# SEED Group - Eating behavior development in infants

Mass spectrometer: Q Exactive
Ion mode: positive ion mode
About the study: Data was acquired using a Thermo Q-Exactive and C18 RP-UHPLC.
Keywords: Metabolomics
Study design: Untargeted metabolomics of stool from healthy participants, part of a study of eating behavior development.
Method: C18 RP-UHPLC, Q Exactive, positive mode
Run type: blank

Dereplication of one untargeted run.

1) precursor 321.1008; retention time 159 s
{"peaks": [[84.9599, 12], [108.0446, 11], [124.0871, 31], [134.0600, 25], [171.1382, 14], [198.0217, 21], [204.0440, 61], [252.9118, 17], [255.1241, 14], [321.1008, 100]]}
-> N4-Acetylsulfamethazine, CC(=O)Nc1ccc(S(=O)(=O)Nc2nc(C)cc(C)n2)cc1; C14H16N4O3S, [M+H]+. No standard was run. Class: Benzene and substituted derivatives.
Annotated peaks: 108.0446 C6H6NO+; 124.0871 C6H10N3+; 134.0600 C8H8NO+; 198.0217 C8H8NO3S+; 204.0440 C6H10N3O3S+; 255.1241 C14H15N4O+ (loss of H2O2S); 321.1008 C14H17N4O3S+ precursor
Ranked candidates for C14H16N4O3S [M+H]+: N4-Acetylsulfamethazine, CC(=O)Nc1ccc(S(=O)(=O)Nc2nc(C)cc(C)n2)cc1 (94%); not listed (6%)

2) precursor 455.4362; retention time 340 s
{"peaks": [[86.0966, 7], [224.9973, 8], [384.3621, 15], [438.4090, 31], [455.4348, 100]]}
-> Ion formula C31H55N2+; adduct and structure open.
Annotated peaks: 86.0966 C5H12N+; 384.3621 C27H46N+ (loss of C4H9N); 438.4090 C31H52N+ (loss of NH3); 455.4348 C31H55N2+ precursor

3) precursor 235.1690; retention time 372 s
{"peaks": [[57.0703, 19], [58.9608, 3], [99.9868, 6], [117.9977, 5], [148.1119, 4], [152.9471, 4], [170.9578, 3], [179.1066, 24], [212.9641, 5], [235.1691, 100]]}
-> C15H23O2+; most likely C15H22O2 as [M+H]+. No structure assigned.
Annotated peaks: 57.0703 C4H9+; 179.1066 C11H15O2+ (loss of C4H8); 235.1691 C15H23O2+ precursor
Ranked candidates for C15H22O2 [M+H]+: 3,5-Ditert-butyl-4-hydroxybenzaldehyde, CC(C)(C)c1cc(C=O)cc(C(C)(C)C)c1O (23%); 3,5-Di-tert-butylsalicylaldehyde, CC(C)(C)c1cc(C=O)c(O)c(C(C)(C)C)c1 (19%); 3,5-Di-tert-butylbenzoic acid, CC(C)(C)c1cc(C(=O)O)cc(C(C)(C)C)c1 (3%); not listed (55%)

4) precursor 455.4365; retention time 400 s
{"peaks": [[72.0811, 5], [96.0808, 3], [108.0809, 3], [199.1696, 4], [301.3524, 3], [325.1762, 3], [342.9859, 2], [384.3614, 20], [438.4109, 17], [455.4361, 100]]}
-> Ion formula C31H55N2+; adduct and structure open.
Annotated peaks: 72.0811 C4H10N+; 96.0808 C6H10N+; 108.0809 C7H10N+; 384.3614 C27H46N+ (loss of C4H9N); 438.4109 C31H52N+ (loss of NH3); 455.4361 C31H55N2+ precursor
